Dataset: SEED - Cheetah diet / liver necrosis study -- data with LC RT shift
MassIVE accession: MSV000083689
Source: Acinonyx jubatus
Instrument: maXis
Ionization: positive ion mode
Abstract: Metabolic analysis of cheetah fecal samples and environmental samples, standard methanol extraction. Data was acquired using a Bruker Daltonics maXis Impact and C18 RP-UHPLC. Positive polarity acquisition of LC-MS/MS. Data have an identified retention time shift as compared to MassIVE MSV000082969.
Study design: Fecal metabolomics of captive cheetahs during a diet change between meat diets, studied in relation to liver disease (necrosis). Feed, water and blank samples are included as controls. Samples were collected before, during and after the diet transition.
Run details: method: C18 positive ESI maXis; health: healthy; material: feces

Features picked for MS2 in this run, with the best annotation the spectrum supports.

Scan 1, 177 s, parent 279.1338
136.076 100 C8H10NO+
119.049 37 C8H7O+
91.054 27 C7H7+
84.081 22 C5H10N+
116.070 18 C5H10NO2+
110.071 17
120.080 15 C8H10N+
70.065 14 C4H8N+
137.078 10
185.106 8
86.097 7
129.101 7
102.054 7 C4H8NO2+
167.097 6
Call: Ion C14H19N2O4+, likely [M+H]+ of C14H18N2O4; structure open. Likely class: Carboxylic acids and derivatives. Confidence 0.96.
Structure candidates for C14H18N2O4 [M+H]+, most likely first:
tyrosyl-proline, NC(Cc1ccc(O)cc1)C(=O)N1CCCC1C(=O)O: 0.19
something else: 0.81

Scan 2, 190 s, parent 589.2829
258.108 100 C10H16N3O5+
129.066 64 C5H9N2O2+
329.145 52 C13H21N4O6+
201.087 34
261.144 30 C11H21N2O5+
102.055 27 C4H8NO2+
157.133 21 C8H17N2O+
442.229 20 C19H32N5O7+
414.236 19
185.128 18 C9H17N2O2+
148.059 18 C5H10NO4+
101.070 17 C4H9N2O+
173.091 17 C7H13N2O3+
259.108 16 C14H15N2O3+
Call: Ion C24H41N6O11+, likely [M+H]+ of C24H40N6O11; structure open. Likely class: Carboxylic acids and derivatives. Confidence 0.94.

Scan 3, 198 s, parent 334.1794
86.096 100 C5H12N+
157.133 98 C8H17N2O+
187.144 40 C9H19N2O2+
173.129 36 C8H17N2O2+
110.070 26
129.102 24 C6H13N2O+
150.058 20 C5H12NO2S+
120.082 16
128.107 12 C7H14NO+
188.068 11
132.080 11 C9H10N+
159.092 11 C10H11N2+
158.136 10
116.070 10 C5H10NO2+
Call: Ion C14H28N3O4S+, likely [M+H]+ of C14H27N3O4S; structure open. Confidence 0.93.

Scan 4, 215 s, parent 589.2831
200.139 100 C9H18N3O2+
86.097 22 C5H12N+
228.134 18 C10H18N3O3+
155.118 18 C8H15N2O+
183.113 17 C9H15N2O2+
201.143 13
231.062 10
141.102 10 C7H13N2O+
211.108 8 C10H15N2O3+
203.067 6 C8H7N6O+
326.136 6
343.161 6 C14H23N4O6+
354.131 5
229.119 5
Call: Ion C24H41N6O11+, likely [M+H]+ of C24H40N6O11; structure open. Likely class: Carboxylic acids and derivatives. Confidence 0.99.
Structure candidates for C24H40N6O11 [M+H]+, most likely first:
CCC(C)C(NC(=O)C(N)CC(N)=O)C(=O)NC(CC(=O)O)C(=O)NC(CC(=O)O)C(=O)NC(CC(C)C)C(=O)O (in silico): 0.06
CC(C)CC(NC(=O)C(CC(=O)O)NC(=O)C(CC(=O)O)NC(=O)C(CC(C)C)NC(=O)C(N)CC(N)=O)C(=O)O (in silico): 0.04
something else: 0.90

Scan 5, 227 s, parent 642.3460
414.235 100 C18H32N5O6+
212.103 95 C9H14N3O3+
283.139 55
184.108 25 C8H14N3O2+
415.239 23
397.210 20 C20H31NO7+•
201.123 18 C9H17N2O3+
70.065 17 C4H8N+
186.086 16
351.204 15
317.182 14 C13H25N4O5+
238.117 14
86.097 12 C5H12N+
187.110 11 C11H13N3+•
Call: Ion C28H48N7O10+, likely [M+H]+ of C28H47N7O10; structure open. Confidence 0.98.

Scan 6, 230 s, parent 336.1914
120.081 100 C8H10N+
177.101 20 C10H13N2O+
86.097 13 C5H12N+
143.118 9 C7H15N2O+
121.083 9
132.049 3
149.074 3
72.081 3
128.072 2
205.102 2
253.166 2
Call: Ion C17H26N3O4+, likely [M+H]+ of C17H25N3O4; structure open. Confidence 0.95.
Structure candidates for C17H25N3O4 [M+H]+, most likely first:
Gly-Phe-Leu, CC(C)CC(NC(=O)C(Cc1ccccc1)NC(=O)CN)C(=O)O: 0.20
Gly-Phe-Ile, CCC(C)C(NC(=O)C(Cc1ccccc1)NC(=O)CN)C(=O)O: 0.06
Phe-Gly-Leu, CC(C)CC(NC(=O)CNC(=O)C(N)Cc1ccccc1)C(=O)O: 0.03
something else: 0.71

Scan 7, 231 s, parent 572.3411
171.113 100 C8H15N2O2+
143.118 97 C7H15N2O+
172.071 56 C6H10N3O3+
303.166 47 C12H23N4O5+
214.119 45 C9H16N3O3+
286.140 41
240.134 37 C11H18N3O3+
270.181 35 C13H24N3O3+
339.203 35
285.156 34 C12H21N4O4+
268.129 33 C12H18N3O4+
269.115 32 C13H13N6O+
189.123 31 C8H17N2O3+
72.081 28 C4H10N+
Call: Ion C25H46N7O8+, likely [M+H]+ of C25H45N7O8; structure open. Likely class: Carboxylic acids and derivatives. Confidence 0.98.

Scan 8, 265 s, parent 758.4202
285.155 100 C12H21N4O4+
172.072 75 C6H10N3O3+
537.304 72
509.310 69
342.178 66 C15H20N9O+
271.141 65 C12H15N8+
554.329 64 C25H44N7O7+
424.220 61
526.335 58 C24H44N7O6+
339.204 56 C17H23N8+
171.113 54 C8H15N2O2+
270.182 44
205.096 44 C11H13N2O2+
758.420 43 C36H56N9O9+ precursor
Call: Ion C36H56N9O9+, likely [M+H]+ of C36H55N9O9; structure open. Likely class: Polypeptides. Confidence 0.95.

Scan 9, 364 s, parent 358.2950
85.029 100 C4H5O2+
358.294 34 C20H40NO4+ precursor
145.102 19 C11H13+
144.101 14 C7H14NO2+
299.219 12
147.116 10 C11H15+
146.104 8
93.069 6 C7H9+
109.101 6 C8H13+
310.261 6
197.190 5 C13H25O+
107.087 5
121.103 5
187.147 5 C14H19+
Call: The ion is C20H40NO4+. Likely class: Fatty Acyls. Confidence 0.96.
